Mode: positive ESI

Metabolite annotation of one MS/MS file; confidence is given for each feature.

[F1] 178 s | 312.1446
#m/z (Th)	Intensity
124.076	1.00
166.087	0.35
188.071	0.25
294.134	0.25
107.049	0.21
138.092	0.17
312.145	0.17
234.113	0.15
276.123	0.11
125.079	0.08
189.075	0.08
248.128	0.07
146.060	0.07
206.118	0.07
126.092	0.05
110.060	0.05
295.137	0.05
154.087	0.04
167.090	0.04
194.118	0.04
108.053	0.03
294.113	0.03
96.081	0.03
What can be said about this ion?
The ion is C15H22NO6+. Estimated probability 1.00.
Peak formulas, by exact mass: 107.049 C7H7O+; 110.060 C6H8NO+; 124.076 C7H10NO+ (C8H12O5 lost); 126.092 C7H12NO+ (C8H10O5 lost); 138.092 C8H12NO+ (C7H10O5 lost); 146.060 C9H8NO+ (C6H14O5 lost); 166.087 C9H12NO2+ (C6H10O4 lost); 206.118 C12H16NO2+ (C3H6O4 lost); 234.113 C13H16NO3+ (C2H6O3 lost); 248.128 C14H18NO3+ (CH2O2 + H2O lost); 276.123 C15H18NO4+ (2 H2O lost); 294.134 C15H20NO5+ (H2O lost); 312.145 C15H22NO6+ precursor

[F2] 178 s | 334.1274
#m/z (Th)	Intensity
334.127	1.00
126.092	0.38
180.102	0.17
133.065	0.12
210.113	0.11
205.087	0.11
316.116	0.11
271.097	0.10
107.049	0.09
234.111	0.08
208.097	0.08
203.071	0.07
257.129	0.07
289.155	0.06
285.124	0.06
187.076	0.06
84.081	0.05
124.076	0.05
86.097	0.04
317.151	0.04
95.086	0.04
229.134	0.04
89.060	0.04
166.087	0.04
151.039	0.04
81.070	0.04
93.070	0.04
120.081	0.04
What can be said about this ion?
The ion is C15H21NNaO6+. This ion alone may not settle the call. Estimated probability 0.93.
Peak formulas, by exact mass: 81.070 C6H9+; 84.081 C5H10N+; 86.097 C5H12N+; 89.060 C4H9O2+; 93.070 C7H9+; 95.086 C7H11+; 107.049 C7H7O+; 120.081 C8H10N+; 124.076 C7H10NO+; 126.092 C7H12NO+; 133.065 C9H9O+; 151.039 C8H7O3+ (C7H14NNaO3 lost); 166.087 C9H12NO2+ (C6H9NaO4 lost); 180.102 C10H14NO2+ (C5H7NaO4 lost); 187.076 C12H11O2+ (C3H10NNaO4 lost); 203.071 C12H11O3+ (C3H10NNaO3 lost); 205.087 C12H13O3+ (C3H8NNaO3 lost); 208.097 C11H14NO3+ (C4H7NaO3 lost); 210.113 C11H16NO3+ (C4H5NaO3 lost); 234.111 C11H17NNaO3+ (C4H4O3 lost); 316.116 C15H19NNaO5+ (H2O lost); 334.127 C15H21NNaO6+ precursor

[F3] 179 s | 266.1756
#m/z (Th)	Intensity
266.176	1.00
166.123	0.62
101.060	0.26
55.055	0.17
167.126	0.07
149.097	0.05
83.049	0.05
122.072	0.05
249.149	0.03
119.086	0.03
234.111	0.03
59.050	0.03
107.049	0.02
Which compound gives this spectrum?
The ion is C15H24NO3+. Estimated probability 0.98.
Peak formulas, by exact mass: 55.055 C4H7+; 59.050 C3H7O+; 83.049 C5H7O+ (C10H17NO2 lost); 101.060 C5H9O2+ (C10H15NO lost); 119.086 C9H11+ (C6H13NO3 lost); 149.097 C10H13O+ (C5H11NO2 lost); 166.123 C10H16NO+ (C5H8O2 lost); 249.149 C15H21O3+ (NH3 lost); 266.176 C15H24NO3+ precursor

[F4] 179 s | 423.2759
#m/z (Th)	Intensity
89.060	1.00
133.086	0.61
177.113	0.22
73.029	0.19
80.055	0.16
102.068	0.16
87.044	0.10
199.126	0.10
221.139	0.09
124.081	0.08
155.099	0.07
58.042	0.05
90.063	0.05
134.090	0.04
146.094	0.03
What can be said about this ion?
Not annotated.

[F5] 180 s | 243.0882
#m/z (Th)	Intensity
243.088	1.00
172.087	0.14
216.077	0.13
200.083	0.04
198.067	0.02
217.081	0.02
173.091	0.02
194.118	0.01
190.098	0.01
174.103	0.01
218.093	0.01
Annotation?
Neutral formula C12H10N4O2 ([M+H]+); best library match lumichrome, SMILES Cc1cc2nc3[nH]c(=O)[nH]c(=O)c3nc2cc1C. No standard was run, so an isomer is possible. (Pteridines and derivatives).
Peak formulas, by exact mass: 172.087 C10H10N3+ (C2HNO2 lost); 198.067 C11H8N3O+ (CH3NO lost); 200.083 C11H10N3O+ (HNCO lost); 216.077 C11H10N3O2+ (HCN lost); 243.088 C12H11N4O2+ precursor

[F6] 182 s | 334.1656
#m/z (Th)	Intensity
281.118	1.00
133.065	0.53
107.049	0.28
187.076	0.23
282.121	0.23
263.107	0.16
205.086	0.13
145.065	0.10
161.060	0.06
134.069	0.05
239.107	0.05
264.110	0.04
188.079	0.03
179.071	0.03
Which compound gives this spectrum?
Ion C18H24NO5+, likely [M+NH4]+ of C18H20O5; structure open. Estimated probability 0.97.
Peak formulas, by exact mass: 107.049 C7H7O+; 133.065 C9H9O+; 145.065 C10H9O+ (C8H15NO4 lost); 161.060 C10H9O2+ (C8H15NO3 lost); 187.076 C12H11O2+ (C6H13NO3 lost); 205.086 C12H13O3+ (C6H11NO2 lost); 239.107 C16H15O2+ (C2H9NO3 lost); 263.107 C18H15O2+ (H9NO3 lost); 281.118 C18H17O3+ (2 H2O + NH3 lost)

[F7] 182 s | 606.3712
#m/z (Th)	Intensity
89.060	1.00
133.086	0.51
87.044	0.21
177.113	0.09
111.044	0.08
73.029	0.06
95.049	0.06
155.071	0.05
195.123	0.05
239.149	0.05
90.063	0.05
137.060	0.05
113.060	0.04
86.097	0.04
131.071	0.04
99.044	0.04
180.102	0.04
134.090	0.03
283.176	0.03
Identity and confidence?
Ion C26H56NO14+, likely [M+NH4]+ of C26H52O14; structure open. Estimated probability 0.95.
Peak formulas, by exact mass: 73.029 C3H5O2+; 87.044 C4H7O2+; 89.060 C4H9O2+; 95.049 C6H7O+; 111.044 C6H7O2+; 133.086 C6H13O3+; 137.060 C8H9O2+; 155.071 C8H11O3+; 177.113 C8H17O4+; 195.123 C8H19O5+; 239.149 C10H23O6+

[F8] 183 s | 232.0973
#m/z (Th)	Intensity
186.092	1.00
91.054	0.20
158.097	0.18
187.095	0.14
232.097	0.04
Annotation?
The ion is C13H14NO3+. Estimated probability 0.99.
Peak formulas, by exact mass: 91.054 C7H7+ (C6H7NO3 lost); 158.097 C11H12N+ (C2H2O3 lost); 186.092 C12H12NO+ (CH2O2 lost); 232.097 C13H14NO3+ precursor

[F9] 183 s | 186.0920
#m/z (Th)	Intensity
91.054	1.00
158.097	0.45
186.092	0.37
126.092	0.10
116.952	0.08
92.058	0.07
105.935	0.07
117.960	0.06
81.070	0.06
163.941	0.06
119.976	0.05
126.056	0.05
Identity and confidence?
The ion is C12H12NO+. Estimated probability 1.00.
Peak formulas, by exact mass: 81.070 C6H9+ (C6H3NO lost); 91.054 C7H7+ (C5H5NO lost); 158.097 C11H12N+ (CO lost); 186.092 C12H12NO+ precursor

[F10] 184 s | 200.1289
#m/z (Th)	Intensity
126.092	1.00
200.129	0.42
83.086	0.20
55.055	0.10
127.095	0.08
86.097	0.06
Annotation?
Ion C10H18NO3+, likely [M+H]+ of C10H17NO3; structure open. Estimated probability 0.96.
Peak formulas, by exact mass: 55.055 C4H7+ (C6H11NO3 lost); 83.086 C6H11+ (C4H7NO3 lost); 86.097 C5H12N+ (C5H6O3 lost); 126.092 C7H12NO+ (C3H6O2 lost); 200.129 C10H18NO3+ precursor

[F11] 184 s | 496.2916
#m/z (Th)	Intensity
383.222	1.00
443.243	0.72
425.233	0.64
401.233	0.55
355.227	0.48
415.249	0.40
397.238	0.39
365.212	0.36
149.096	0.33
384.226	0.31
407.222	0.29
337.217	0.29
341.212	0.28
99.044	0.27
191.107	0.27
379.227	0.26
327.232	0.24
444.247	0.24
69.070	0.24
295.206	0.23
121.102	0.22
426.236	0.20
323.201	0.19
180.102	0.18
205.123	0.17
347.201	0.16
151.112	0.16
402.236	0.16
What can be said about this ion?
Ion C26H42NO8+, likely [M+NH4]+ of C26H38O8; structure open. Estimated probability 0.98.
Peak formulas, by exact mass: 69.070 C5H9+; 99.044 C5H7O2+; 121.102 C9H13+; 149.096 C10H13O+; 151.112 C10H15O+; 180.102 C10H14NO2+; 191.107 C12H15O2+; 205.123 C13H17O2+; 327.232 C22H31O2+ (C4H11NO6 lost); 337.217 C23H29O2+ (C3H13NO6 lost); 347.201 C24H27O2+ (C2H15NO6 lost); 355.227 C23H31O3+ (C3H11NO5 lost); 365.212 C24H29O3+ (C2H13NO5 lost); 379.227 C25H31O3+ (CH11NO5 lost); 383.222 C24H31O4+ (C2H11NO4 lost); 397.238 C25H33O4+ (CH9NO4 lost); 401.233 C24H33O5+ (C2H9NO3 lost); 407.222 C26H31O4+ (H11NO4 lost); 415.249 C25H35O5+ (CH7NO3 lost); 425.233 C26H33O5+ (H9NO3 lost); 443.243 C26H35O6+ (2 H2O + NH3 lost)
Ranked candidates for C26H38O8 [M+NH4]+: C=C1CC2C(C)(CCC(=O)O)C(C(C)(C)O)CCC2(C)C2C(=O)OC(C)(C(=O)OC)C(=O)C12C, p=0.11; C=C1CC2C(C)(CCC(=O)O)C(C(C)(C)O)CCC2(C)C2(C(=O)OC)C(=O)C(C)(O)C(=O)C12C, p=0.06; something else, p=0.83

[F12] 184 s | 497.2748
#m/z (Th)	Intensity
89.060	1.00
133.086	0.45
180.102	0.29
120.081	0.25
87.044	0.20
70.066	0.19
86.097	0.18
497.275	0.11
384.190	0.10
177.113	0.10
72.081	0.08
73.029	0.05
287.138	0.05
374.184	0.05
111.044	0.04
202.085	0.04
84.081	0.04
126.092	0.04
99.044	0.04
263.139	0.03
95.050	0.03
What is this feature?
Ion C25H38N4NaO5+, likely [M+Na]+ of C25H38N4O5; structure open. This ion alone may not settle the call. Estimated probability 0.93.
Peak formulas, by exact mass: 70.066 C4H8N+; 72.081 C4H10N+; 73.029 C3H5O2+; 86.097 C5H12N+; 87.044 C4H7O2+; 111.044 C6H7O2+; 120.081 C8H10N+; 180.102 C10H14NO2+; 287.138 C14H20N2NaO3+; 384.190 C19H27N3NaO4+ (C6H11NO lost); 497.275 C25H38N4NaO5+ precursor

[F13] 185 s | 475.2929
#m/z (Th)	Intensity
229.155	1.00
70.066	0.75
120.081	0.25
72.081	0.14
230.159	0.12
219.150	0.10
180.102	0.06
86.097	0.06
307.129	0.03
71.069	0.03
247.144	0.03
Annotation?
Ion C25H39N4O5+, likely [M+H]+ of C25H38N4O5; structure open. Class: Polypeptides. Estimated probability 1.00.
Peak formulas, by exact mass: 70.066 C4H8N+; 72.081 C4H10N+; 86.097 C5H12N+; 120.081 C8H10N+; 180.102 C10H14NO2+; 219.150 C13H19N2O+; 229.155 C11H21N2O3+
Ranked candidates for C25H38N4O5 [M+H]+: CCC(C)C(NC(=O)C1CCCN1C(=O)C(Cc1ccccc1)NC(=O)C(N)C(C)C)C(=O)O (in silico), p=0.08; CC(C)CC(NC(=O)C1CCCN1C(=O)C(Cc1ccccc1)NC(=O)C(N)C(C)C)C(=O)O (in silico), p=0.07; something else, p=0.85

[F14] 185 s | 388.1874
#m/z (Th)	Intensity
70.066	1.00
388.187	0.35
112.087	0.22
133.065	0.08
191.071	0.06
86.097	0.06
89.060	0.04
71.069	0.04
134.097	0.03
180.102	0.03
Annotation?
Formula C20H25N3O5 ([M+H]+), rings plus double bonds: 10. No structure assigned.
Peak formulas, by exact mass: 70.066 C4H8N+; 86.097 C5H12N+; 112.087 C5H10N3+; 133.065 C9H9O+; 191.071 C11H11O3+ (C9H15N3O2 lost); 388.187 C20H26N3O5+ precursor

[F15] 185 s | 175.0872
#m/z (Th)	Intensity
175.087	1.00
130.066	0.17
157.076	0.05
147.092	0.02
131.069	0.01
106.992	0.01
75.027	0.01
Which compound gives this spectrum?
Ion C10H11N2O+, likely [M+H]+ of C10H10N2O; structure open. Estimated probability 0.96.
Peak formulas, by exact mass: 130.066 C9H8N+ (CH3NO lost); 147.092 C9H11N2+ (CO lost); 157.076 C10H9N2+ (H2O lost); 175.087 C10H11N2O+ precursor
Ranked candidates for C10H10N2O [M+H]+: 2-amino-1-(1H-indol-3-yl)ethanone, NCC(=O)c1c[nH]c2ccccc12, p=0.16; something else, p=0.84

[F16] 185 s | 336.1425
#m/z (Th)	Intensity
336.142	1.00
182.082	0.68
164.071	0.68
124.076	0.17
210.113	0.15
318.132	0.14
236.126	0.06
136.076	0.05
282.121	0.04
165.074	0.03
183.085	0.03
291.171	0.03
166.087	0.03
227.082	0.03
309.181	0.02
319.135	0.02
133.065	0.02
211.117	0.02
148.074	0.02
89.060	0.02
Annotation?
The ion is C15H23NNaO6+. This ion alone may not settle the call. Estimated probability 0.95.
Peak formulas, by exact mass: 124.076 C7H10NO+; 136.076 C8H10NO+; 164.071 C9H10NO2+ (C6H13NaO4 lost); 166.087 C9H12NO2+ (C6H11NaO4 lost); 182.082 C9H12NO3+ (C6H11NaO3 lost); 210.113 C11H16NO3+ (C4H7NaO3 lost); 236.126 C11H19NNaO3+ (C4H4O3 lost); 318.132 C15H21NNaO5+ (H2O lost); 336.142 C15H23NNaO6+ precursor

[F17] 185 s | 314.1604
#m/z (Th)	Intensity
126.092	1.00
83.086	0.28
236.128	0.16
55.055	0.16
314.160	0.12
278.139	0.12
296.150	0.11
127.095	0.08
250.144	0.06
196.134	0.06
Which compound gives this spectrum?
The ion is C15H24NO6+. Class: Carboxylic acids and derivatives. Estimated probability 0.97.
Peak formulas, by exact mass: 55.055 C4H7+; 83.086 C6H11+; 126.092 C7H12NO+ (C8H12O5 lost); 196.134 C11H18NO2+ (C4H6O4 lost); 236.128 C13H18NO3+ (C2H6O3 lost); 250.144 C14H20NO3+ (CH2O2 + H2O lost); 278.139 C15H20NO4+ (2 H2O lost); 296.150 C15H22NO5+ (H2O lost); 314.160 C15H24NO6+ precursor

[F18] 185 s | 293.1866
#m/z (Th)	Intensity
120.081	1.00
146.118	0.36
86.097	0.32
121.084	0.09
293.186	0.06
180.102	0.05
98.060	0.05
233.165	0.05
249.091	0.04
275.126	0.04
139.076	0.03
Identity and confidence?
Ion C16H25N2O3+, likely [M+H]+ of C16H24N2O3; structure open. Class: Carboxylic acids and derivatives. Estimated probability 0.96.
Peak formulas, by exact mass: 86.097 C5H12N+; 98.060 C5H8NO+ (C11H17NO2 lost); 120.081 C8H10N+ (C8H15NO3 lost); 146.118 C7H16NO2+ (C9H9NO lost); 180.102 C10H14NO2+ (C6H11NO lost); 233.165 C14H21N2O+ (C2H4O2 lost); 293.186 C16H25N2O3+ precursor
Ranked candidates for C16H24N2O3 [M+H]+: COC(=O)C(CC(C)C)NC(=O)C(N)Cc1ccccc1, p=0.46; COC(=O)C(Cc1ccccc1)NC(=O)C(N)CC(C)C, p=0.07; CCC(C)C(NC(=O)C(N)Cc1ccccc1)C(=O)OC (in silico), p=0.03; something else, p=0.44

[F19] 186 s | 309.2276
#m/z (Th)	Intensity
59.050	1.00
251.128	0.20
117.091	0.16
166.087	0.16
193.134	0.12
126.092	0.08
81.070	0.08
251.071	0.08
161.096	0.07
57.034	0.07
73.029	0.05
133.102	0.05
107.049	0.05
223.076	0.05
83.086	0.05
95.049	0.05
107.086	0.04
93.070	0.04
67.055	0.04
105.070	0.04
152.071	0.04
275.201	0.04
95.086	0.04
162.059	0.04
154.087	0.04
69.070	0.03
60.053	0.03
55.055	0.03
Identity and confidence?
Ion C15H33O6+, likely [M+H]+ of C15H32O6; structure open. Class: Organooxygen compounds. Estimated probability 0.92.
Peak formulas, by exact mass: 57.034 C3H5O+; 59.050 C3H7O+; 67.055 C5H7+; 73.029 C3H5O2+; 81.070 C6H9+; 83.086 C6H11+; 93.070 C7H9+; 95.049 C6H7O+; 105.070 C8H9+; 107.049 C7H7O+; 107.086 C8H11+; 117.091 C6H13O2+ (C9H20O4 lost); 133.102 C10H13+ (C5H20O6 lost); 161.096 C11H13O+ (C4H20O5 lost)
Ranked candidates for C15H32O6 [M+H]+: PPG (5), CC(O)COC(C)COC(C)COC(C)COC(C)CO, p=0.30; CC(O)COCC(C)OC(C)COCC(C)OC(C)CO, p=0.05; 2-[2,3-bis(1-hydroxypropan-2-yloxy)hexoxy]propan-1-ol, CCCC(OC(C)CO)C(COC(C)CO)OC(C)CO, p=0.05; CC(O)COC(C)COCC(C)OCC(C)OCC(C)O, p=0.03; something else, p=0.57

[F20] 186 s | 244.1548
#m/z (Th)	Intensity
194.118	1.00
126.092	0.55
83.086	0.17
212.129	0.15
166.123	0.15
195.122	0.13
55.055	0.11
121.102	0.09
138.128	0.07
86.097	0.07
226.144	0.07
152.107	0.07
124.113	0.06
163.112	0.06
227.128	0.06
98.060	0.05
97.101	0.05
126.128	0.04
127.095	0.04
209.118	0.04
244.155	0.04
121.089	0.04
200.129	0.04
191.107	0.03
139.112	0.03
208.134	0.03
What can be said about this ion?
The ion is C12H22NO4+. Estimated probability 0.99.
Peak formulas, by exact mass: 55.055 C4H7+ (C8H15NO4 lost); 83.086 C6H11+ (C6H11NO4 lost); 86.097 C5H12N+ (C7H10O4 lost); 97.101 C7H13+ (C5H9NO4 lost); 98.060 C5H8NO+ (C7H14O3 lost); 121.102 C9H13+ (C3H9NO4 lost); 124.113 C8H14N+ (C4H8O4 lost); 126.092 C7H12NO+ (C5H10O3 lost); 126.128 C8H16N+ (C4H6O4 lost); 138.128 C9H16N+ (C3H6O4 lost); 152.107 C9H14NO+ (C3H8O3 lost); 163.112 C11H15O+ (CH7NO3 lost); 166.123 C10H16NO+ (C2H6O3 lost); 194.118 C11H16NO2+ (CH6O2 lost); 209.118 C12H17O3+ (H2O + NH3 lost); 212.129 C11H18NO3+ (CH4O lost); 226.144 C12H20NO3+ (H2O lost); 227.128 C12H19O4+ (NH3 lost); 244.155 C12H22NO4+ precursor

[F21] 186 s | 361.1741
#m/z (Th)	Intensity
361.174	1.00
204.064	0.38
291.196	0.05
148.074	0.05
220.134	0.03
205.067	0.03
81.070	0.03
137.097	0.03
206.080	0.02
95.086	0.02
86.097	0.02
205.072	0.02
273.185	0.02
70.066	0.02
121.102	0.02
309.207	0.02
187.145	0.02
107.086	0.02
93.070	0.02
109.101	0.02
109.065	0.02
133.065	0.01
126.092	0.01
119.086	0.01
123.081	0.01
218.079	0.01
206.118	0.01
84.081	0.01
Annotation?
The ion is C17H26N2NaO5+. This ion alone may not settle the call. Estimated probability 0.90.
Peak formulas, by exact mass: 70.066 C4H8N+; 81.070 C6H9+; 86.097 C5H12N+; 93.070 C7H9+; 95.086 C7H11+; 107.086 C8H11+; 109.101 C8H13+; 121.102 C9H13+; 137.097 C9H13O+; 148.074 C7H11NNaO+; 187.145 C9H19N2O2+ (C8H7NaO3 lost); 204.064 C9H11NNaO3+ (C8H15NO2 lost); 206.080 C9H13NNaO3+ (C8H13NO2 lost); 220.134 C13H18NO2+ (C4H8NNaO3 lost); 361.174 C17H26N2NaO5+ precursor

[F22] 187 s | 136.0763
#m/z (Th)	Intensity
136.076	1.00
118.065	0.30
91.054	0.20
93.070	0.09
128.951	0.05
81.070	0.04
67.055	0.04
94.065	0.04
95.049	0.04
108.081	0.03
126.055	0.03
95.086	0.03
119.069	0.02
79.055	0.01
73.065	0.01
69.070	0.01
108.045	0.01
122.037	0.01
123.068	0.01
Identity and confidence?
The ion is C8H10NO+. Estimated probability 1.00.
Peak formulas, by exact mass: 67.055 C5H7+ (C3H3NO lost); 79.055 C6H7+ (C2H3NO lost); 81.070 C6H9+ (C2HNO lost); 91.054 C7H7+ (CH3NO lost); 93.070 C7H9+ (HNCO lost); 94.065 C6H8N+ (C2H2O lost); 95.049 C6H7O+ (C2H3N lost); 108.081 C7H10N+ (CO lost); 118.065 C8H8N+ (H2O lost); 136.076 C8H10NO+ precursor
